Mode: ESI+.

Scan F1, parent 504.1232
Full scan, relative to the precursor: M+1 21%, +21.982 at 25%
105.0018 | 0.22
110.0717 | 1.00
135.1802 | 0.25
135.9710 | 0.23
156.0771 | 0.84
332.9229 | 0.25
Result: No annotation. RT 12.1 min. CE 50.

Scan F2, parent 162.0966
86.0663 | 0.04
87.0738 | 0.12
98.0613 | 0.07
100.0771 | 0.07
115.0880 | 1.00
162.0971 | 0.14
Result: Unassigned. RT 12.1 min. CE 50.

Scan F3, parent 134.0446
43.0178 | 0.17 "C2H3O+"
46.0287 | 0.20 "CH4NO+"
72.0808 | 0.36
74.0236 | 1.00 "C2H4NO2+"
88.0396 | 0.56 "C3H6NO2+"
104.9743 | 0.16
118.1121 | 0.13
Result: Best structure, with high confidence: Aspartic acid, NC(CC(=O)O)C(=O)O (C4H7NO4, [M+H]+). Likely class: Carboxylic acids and derivatives. RT 12.1 min. CE 50.
Candidates for C4H7NO4 [M+H]+, with the chance of each: Aspartic acid, NC(CC(=O)O)C(=O)O (92%); none of these (8%)

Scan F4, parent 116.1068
56.0574 | 0.06
70.0651 | 1.00 "C4H8N+"
72.0809 | 0.24 "C4H10N+"
98.0967 | 0.15 "C6H12N+"
116.1070 | 0.10 "C6H14NO+ (precursor)"
Result: The ion is C6H14NO+. RT 12.1 min. CE 50.

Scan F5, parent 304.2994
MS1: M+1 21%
58.0651 | 0.36 "C3H8N+"
91.0541 | 1.00 "C7H7+"
212.2370 | 0.27 "C14H30N+"
304.2996 | 0.77 "C21H38N+ (precursor)"
Result: Benzododecinium, CCCCCCCCCCCC[N+](C)(C)Cc1ccccc1 or a close isomer (C21H38N, [M]+). Likely class: Benzene and substituted derivatives. RT 12.1 min. CE 50.
Candidates for C21H38N [M]+, with the chance of each: Benzododecinium, CCCCCCCCCCCC[N+](C)(C)Cc1ccccc1 (97%); none of these (3%)

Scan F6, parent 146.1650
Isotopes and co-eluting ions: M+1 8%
47.9052 | 0.02
58.0651 | 0.09 "C3H8N+"
72.0807 | 1.00 "C4H10N+ (*CCCCN)"
75.0918 | 0.05 "C3H11N2+"
84.0805 | 0.08
112.1118 | 0.16
129.1387 | 0.07 "C7H17N2+"
146.1655 | 0.07 "C7H20N3+ (precursor)"
Result: Putatively spermidine (C7H19N3, [M+H]+): NCCCCNCCCN. RT 12.1 min. CE 50.

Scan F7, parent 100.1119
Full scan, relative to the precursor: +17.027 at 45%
49.9064 | 0.06
55.0543 | 0.23 "C4H7+"
69.9311 | 0.05
83.0855 | 0.11 "C6H11+"
100.1120 | 1.00 "C6H14N+ (precursor)"
Result: The ion is C6H14N+. RT 12.1 min. CE 50.

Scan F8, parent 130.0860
41.0386 | 0.30 "C3H5+"
57.0698 | 1.00 "C4H9+"
74.0963 | 0.57 "C4H12N+"
84.0806 | 0.79 "C5H10N+"
130.0866 | 0.32 "C6H12NO2+ (precursor)"
Result: Likely formula C6H11NO2 ([M+H]+, ion C6H12NO2+). RT 12.1 min. CE 50.
Candidates for C6H11NO2 [M+H]+, with the chance of each: Pipecolic acid, O=C(O)C1CCCCN1 (21%); 2-imino-4-methylpentanoic acid, CC(C)CC(=N)C(=O)O (3%); none of these (76%)

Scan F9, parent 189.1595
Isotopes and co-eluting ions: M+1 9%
56.0496 | 0.01 "C3H6N+"
60.0807 | 0.26 "C3H10N+ protonated trimethylamine"
67.0543 | 0.04 "C5H7+"
84.0807 | 1.00 "C5H10N+"
130.0862 | 0.37 "C6H12NO2+"
144.1388 | 0.03 "C8H18NO+"
189.1595 | 0.20 "C9H21N2O2+ (precursor)"
Result: Neutral formula C9H20N2O2 ([M+H]+); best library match Nepsilon,nepsilon,nepsilon-trimethyllysine, SMILES C[N+](C)(C)CCCCC(N)C(=O)[O-]. Regioisomers cannot be ruled out by MS2. Compound class: Carboxylic acids and derivatives. RT 12.1 min. CE 50.

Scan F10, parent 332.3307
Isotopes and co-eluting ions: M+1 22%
58.0651 | 0.39 "C3H8N+"
91.0541 | 1.00 "C7H7+"
240.2683 | 0.28 "C16H34N+"
332.3307 | 0.63 "C23H42N+ (precursor)"
Result: Benzyl-dimethyl-tetradecylammonium, CCCCCCCCCCCCCC[N+](C)(C)Cc1ccccc1 or a close isomer (C23H42N, [M]+). RT 12.1 min. CE 50.
Candidates for C23H42N [M]+, with the chance of each: Benzyl-dimethyl-tetradecylammonium, CCCCCCCCCCCCCC[N+](C)(C)Cc1ccccc1 (97%); none of these (3%)

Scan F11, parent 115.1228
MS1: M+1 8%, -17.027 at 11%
55.0542 | 0.27 "C4H7+"
59.0597 | 0.03
70.0652 | 0.06 "C4H8N+"
72.0807 | 1.00 "C4H10N+"
87.0740 | 0.10
87.0918 | 0.05 "C4H11N2+"
98.0616 | 0.10
98.0971 | 0.05 "C6H12N+"
115.1231 | 0.09 "C6H15N2+ (precursor)"
Result: Likely formula C6H14N2 ([M+H]+, ion C6H15N2+). RT 12.1 min. CE 50.
Candidates for C6H14N2 [M+H]+, with the chance of each: 2,4,5-trimethylimidazolidine, CC1NC(C)C(C)N1 (5%); 2-methyl-1,3-diazepane, CC1NCCCCN1 (4%); N'-ethenylbutane-1,4-diamine, C=CNCCCCN (4%); 2-(aziridin-1-yl)-2-methylpropan-1-amine, CC(C)(CN)N1CC1 (3%); none of these (84%)

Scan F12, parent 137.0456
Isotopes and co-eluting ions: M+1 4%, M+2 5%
56.0811 | 0.03
89.8932 | 0.04
94.0403 | 0.07 "C4H4N3+"
110.0352 | 0.09 "C4H4N3O+"
119.0348 | 0.05 "C5H3N4+"
137.0457 | 1.00 "C5H5N4O+ (precursor)"
Result: The ion is C5H5N4O+. May be an in-source fragment. RT 12.1 min. CE 50.

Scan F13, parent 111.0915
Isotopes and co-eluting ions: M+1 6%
41.0423 | 0.01
43.0541 | 0.01 "C3H7+"
44.9105 | 0.01
70.0651 | 0.19 "C4H8N+"
78.9126 | 0.01
82.0525 | 0.02
83.0601 | 0.02 "C4H7N2+"
111.0916 | 1.00 "C6H11N2+ (precursor)"
Result: The ion is C6H11N2+. RT 12.1 min. CE 50.

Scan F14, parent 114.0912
43.0290 | 0.05
44.0494 | 1.00 "C2H6N+"
70.0653 | 0.07 "C4H8N+"
72.0808 | 0.20 "C4H10N+"
86.0602 | 0.07 "C4H8NO+"
86.0712 | 0.10
114.0912 | 0.23 "C6H12NO+ (precursor)"
Result: The ion is C6H12NO+. RT 12.1 min. CE 50.

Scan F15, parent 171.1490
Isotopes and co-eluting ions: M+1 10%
46.0651 | 1.00 "C2H8N+"
55.0543 | 0.43 "C4H7+"
72.0446 | 0.62 "C3H6NO+"
89.0708 | 0.42 "C3H9N2O+"
171.1500 | 0.39 "C9H19N2O+ (precursor)"
Result: Likely formula C9H18N2O ([M+H]+, ion C9H19N2O+). RT 12.1 min. CE 50.
Candidates for C9H18N2O [M+H]+, with the chance of each: 3-Cyclohexyl-1,1-dimethylurea, CN(C)C(=O)NC1CCCCC1 (31%); none of these (69%)

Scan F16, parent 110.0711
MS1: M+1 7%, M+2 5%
83.0603 | 0.36 "C4H7N2+"
93.0446 | 0.26 "C5H5N2+"
110.0711 | 1.00 "C5H8N3+ (precursor)"
Result: The ion is C5H8N3+. May be an in-source fragment. RT 12.1 min. CE 50.

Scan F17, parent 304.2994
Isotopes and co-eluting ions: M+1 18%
51.9427 | 0.03
58.0651 | 0.36 "C3H8N+"
91.0541 | 1.00 "C7H7+"
180.8868 | 0.03
189.7985 | 0.03
208.8829 | 0.07
212.2371 | 0.27 "C14H30N+"
231.8986 | 0.03
252.9891 | 0.03
304.2997 | 0.87 "C21H38N+ (precursor)"
Result: Benzododecinium, CCCCCCCCCCCC[N+](C)(C)Cc1ccccc1 or a close isomer (C21H38N, [M]+). Likely class: Benzene and substituted derivatives. RT 12.2 min. CE 50.
Candidates for C21H38N [M]+, with the chance of each: Benzododecinium, CCCCCCCCCCCC[N+](C)(C)Cc1ccccc1 (96%); none of these (4%)

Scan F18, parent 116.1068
70.0650 | 1.00 "C4H8N+"
72.0808 | 0.27 "C4H10N+"
87.0735 | 0.10
98.0964 | 0.15 "C6H12N+"
116.1073 | 0.10 "C6H14NO+ (precursor)"
Result: The ion is C6H14NO+. RT 12.2 min. CE 50.

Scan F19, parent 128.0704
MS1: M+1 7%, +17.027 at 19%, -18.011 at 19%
45.0631 | 0.18
82.0649 | 0.93 "C5H8N+"
114.0200 | 0.17
128.0708 | 1.00 "C6H10NO2+ (precursor)"
Result: The ion is C6H10NO2+. Likely class: Carboxylic acids and derivatives. RT 12.2 min. CE 50.
Candidates for C6H9NO2 [M+H]+, with the chance of each: 2,3,4,5-tetrahydropyridine-2-carboxylic acid, O=C(O)C1CCCC=N1 (13%); 4-Methylene-proline, C=C1CNC(C(=O)O)C1 (4%); none of these (83%)

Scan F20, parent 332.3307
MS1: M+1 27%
57.9900 | 0.01
58.0650 | 0.38 "C3H8N+"
91.0541 | 1.00 "C7H7+"
240.2680 | 0.22 "C16H34N+"
332.3309 | 0.58 "C23H42N+ (precursor)"
Result: Benzyl-dimethyl-tetradecylammonium, CCCCCCCCCCCCCC[N+](C)(C)Cc1ccccc1 or a close isomer (C23H42N, [M]+). Likely class: Benzene and substituted derivatives. RT 12.2 min. CE 50.
Candidates for C23H42N [M]+, with the chance of each: Benzyl-dimethyl-tetradecylammonium, CCCCCCCCCCCCCC[N+](C)(C)Cc1ccccc1 (96%); none of these (4%)

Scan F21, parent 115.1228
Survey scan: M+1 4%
44.0494 | 0.07 "C2H6N+"
45.9300 | 0.03
51.9376 | 0.03
55.0542 | 0.24 "C4H7+"
70.0653 | 0.10 "C4H8N+"
72.0807 | 1.00 "C4H10N+"
87.0741 | 0.05
98.0615 | 0.04
98.0967 | 0.04
115.1231 | 0.07 "C6H15N2+ (precursor)"
Result: Likely formula C6H14N2 ([M+H]+, ion C6H15N2+). RT 12.2 min. CE 50.
Candidates for C6H14N2 [M+H]+, with the chance of each: 2,4,5-trimethylimidazolidine, CC1NC(C)C(C)N1 (5%); 2-methyl-1,3-diazepane, CC1NCCCCN1 (4%); N'-ethenylbutane-1,4-diamine, C=CNCCCCN (4%); 2-(aziridin-1-yl)-2-methylpropan-1-amine, CC(C)(CN)N1CC1 (3%); none of these (84%)

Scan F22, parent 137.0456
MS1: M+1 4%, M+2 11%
55.0256 | 0.05
80.0013 | 0.04 "C3N2O+•"
94.0403 | 0.05 "C4H4N3+"
110.0346 | 0.08 "C4H4N3O+"
137.0457 | 1.00 "C5H5N4O+ (precursor)"
Result: The ion is C5H5N4O+. May be an in-source fragment. RT 12.2 min. CE 50.

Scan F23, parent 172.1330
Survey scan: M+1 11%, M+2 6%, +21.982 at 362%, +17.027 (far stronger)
54.0718 | 0.47
67.0542 | 1.00 "C5H7+"
109.1005 | 0.62 "C8H13+"
142.8402 | 0.44
Result: The ion is C9H18NO2+. RT 12.2 min. CE 50.

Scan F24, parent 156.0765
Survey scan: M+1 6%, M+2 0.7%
82.0525 | 0.03
83.0603 | 0.11 "C4H7N2+ (*Cc1cnc[nH]1)"
93.0448 | 0.07 "C5H5N2+"
95.0603 | 0.07 "C5H7N2+"
110.0712 | 1.00 "C5H8N3+ histidine immonium"
113.1071 | 0.02
156.0768 | 0.18 "C6H10N3O2+ (precursor)"
Result: [M+H]+, C6H9N3O2, O=C(O)C(N)Cc1cnc[nH]1, histidine [level 2]. (Carboxylic acids and derivatives). RT 12.2 min. CE 50.

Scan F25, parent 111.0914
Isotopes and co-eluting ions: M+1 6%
70.0651 | 0.20 "C4H8N+"
71.9315 | 0.01
82.0526 | 0.02
83.0601 | 0.03 "C4H7N2+"
111.0916 | 1.00 "C6H11N2+ (precursor)"
Result: The ion is C6H11N2+. RT 12.2 min. CE 50.

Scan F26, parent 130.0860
41.0386 | 0.15 "C3H5+"
57.0697 | 0.69 "C4H9+"
67.0541 | 0.08 "C5H7+"
74.0965 | 0.32 "C4H12N+"
84.0444 | 0.08 "C4H6NO+"
84.0807 | 1.00 "C5H10N+"
123.1314 | 0.07
130.0863 | 0.32 "C6H12NO2+ (precursor)"
Result: The ion is C6H12NO2+. May be an in-source fragment. RT 12.2 min. CE 50.

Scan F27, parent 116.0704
70.0651 | 1.00 "C4H8N+ pyrrolinium (proline/pyrrolidine immonium)"
72.0809 | 0.26 "C4H10N+"
73.0841 | 0.09
98.0967 | 0.19
116.0709 | 0.42 "C5H10NO2+ (precursor)"
Result: Best structure, with high confidence: Proline, O=C(O)C1CCCN1 (C5H9NO2, [M+H]+). Likely class: Carboxylic acids and derivatives. RT 12.2 min. CE 50.
Candidates for C5H9NO2 [M+H]+, with the chance of each: Proline, O=C(O)C1CCCN1 (94%); none of these (6%)

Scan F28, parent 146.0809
58.0650 | 0.10 "C3H8N+"
72.0807 | 1.00 "C4H10N+"
75.0919 | 0.04
84.0807 | 0.06 "C5H10N+"
95.1171 | 0.02
112.1119 | 0.21
129.1391 | 0.08
135.8591 | 0.02
Result: Likely formula C6H11NO3 ([M+H]+, ion C6H12NO3+). Likely class: Carboxylic acids and derivatives. RT 12.2 min. CE 50.

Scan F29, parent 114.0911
44.0494 | 1.00 "C2H6N+"
49.8963 | 0.04
58.0652 | 0.09 "C3H8N+"
72.0807 | 0.29 "C4H10N+"
86.0714 | 0.10
114.0917 | 0.22 "C6H12NO+ (precursor)"
Result: The ion is C6H12NO+. RT 12.2 min. CE 50.

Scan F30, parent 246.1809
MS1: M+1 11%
58.0651 | 0.45 "C3H8N+"
100.0757 | 1.00 "C5H10NO+"
117.1025 | 0.77 "C5H13N2O+"
246.1805 | 0.68 "C11H24N3O3+ (precursor)"
Result: The ion is C11H24N3O3+. RT 12.2 min. CE 50.

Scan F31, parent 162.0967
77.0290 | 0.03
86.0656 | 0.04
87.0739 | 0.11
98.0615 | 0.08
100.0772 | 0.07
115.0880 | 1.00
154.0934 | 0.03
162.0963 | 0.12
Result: No annotation. RT 12.2 min. CE 50.

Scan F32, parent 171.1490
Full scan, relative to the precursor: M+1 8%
46.0652 | 0.92 "C2H8N+"
55.0543 | 0.43 "C4H7+"
72.0445 | 1.00 "C3H6NO+"
89.0707 | 0.57 "C3H9N2O+"
171.1488 | 0.49 "C9H19N2O+ (precursor)"
Result: Likely formula C9H18N2O ([M+H]+, ion C9H19N2O+). Likely class: Organic carbonic acids and derivatives. RT 12.2 min. CE 50.
Candidates for C9H18N2O [M+H]+, with the chance of each: 3-Cyclohexyl-1,1-dimethylurea, CN(C)C(=O)NC1CCCCC1 (31%); none of these (69%)

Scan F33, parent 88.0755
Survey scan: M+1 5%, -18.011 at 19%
43.0178 | 0.38 "C2H3O+"
43.0542 | 0.13 "C3H7+"
70.0650 | 0.60 "C4H8N+"
71.0495 | 0.12 "C4H7O+"
88.0757 | 1.00 "C4H10NO+ (precursor)"
Result: Likely formula C4H9NO ([M+H]+, ion C4H10NO+). RT 12.2 min. CE 50.

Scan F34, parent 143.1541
51.9935 | 0.15
72.0810 | 0.44 "C4H10N+"
84.0809 | 0.19 "C5H10N+"
100.1118 | 1.00 "C6H14N+"
Result: Likely formula C8H18N2 ([M+H]+, ion C8H19N2+). RT 12.2 min. CE 50.
Candidates, with the chance of each: 1-propan-2-yl-1,4-diazepane, CC(C)N1CCCNCC1 as [M+H]+ (7%); 2-[2-(diethylamino)ethylamino]ethanol, CCN(CC)CCNCCO as [M+H-H2O]+ (3%); none of these (90%)

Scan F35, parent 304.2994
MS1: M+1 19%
58.0651 | 0.41 "C3H8N+"
77.0682 | 0.02
91.0541 | 1.00 "C7H7+"
212.2372 | 0.22 "C14H30N+"
304.2996 | 0.57 "C21H38N+ (precursor)"
Result: Benzododecinium, CCCCCCCCCCCC[N+](C)(C)Cc1ccccc1 or a close isomer (C21H38N, [M]+). RT 12.2 min. CE 50.
Candidates for C21H38N [M]+, with the chance of each: Benzododecinium, CCCCCCCCCCCC[N+](C)(C)Cc1ccccc1 (97%); none of these (3%)

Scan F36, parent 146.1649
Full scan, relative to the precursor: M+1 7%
58.0650 | 0.11 "C3H8N+"
59.0347 | 0.02
72.0807 | 1.00 "C4H10N+ (*CCCCN)"
75.0918 | 0.06 "C3H11N2+"
84.0807 | 0.09
102.9718 | 0.02
112.1119 | 0.19
129.1382 | 0.08 "C7H17N2+"
146.1650 | 0.09 "C7H20N3+ (precursor)"
Result: Level 2: spermidine | C7H19N3 | [M+H]+ | NCCCCNCCCN. Compound class: Organic nitrogen compounds > Organonitrogen compounds. RT 12.2 min. CE 50.

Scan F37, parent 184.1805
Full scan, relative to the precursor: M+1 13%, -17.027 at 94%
62.8860 | 0.33
72.0808 | 1.00 "C4H10N+"
86.0967 | 0.50 "C5H12N+"
86.9504 | 0.38
96.0805 | 0.36 "C6H10N+"
113.1074 | 0.86 "C6H13N2+"
Result: The ion is C10H22N3+. RT 12.2 min. CE 50.

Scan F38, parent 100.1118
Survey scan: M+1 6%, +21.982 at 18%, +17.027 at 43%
55.0543 | 0.17 "C4H7+"
83.0855 | 0.10 "C6H11+"
100.1119 | 1.00 "C6H14N+ (precursor)"
Result: The ion is C6H14N+. RT 12.2 min. CE 50.

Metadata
Species: Homo sapiens (uninfected)
MS platform: Thermo Orbitrap Exploris 240
Material: red blood cells
Treatment: vehicle (DMSO)
Time: 12 h
Health: uninfected
Sample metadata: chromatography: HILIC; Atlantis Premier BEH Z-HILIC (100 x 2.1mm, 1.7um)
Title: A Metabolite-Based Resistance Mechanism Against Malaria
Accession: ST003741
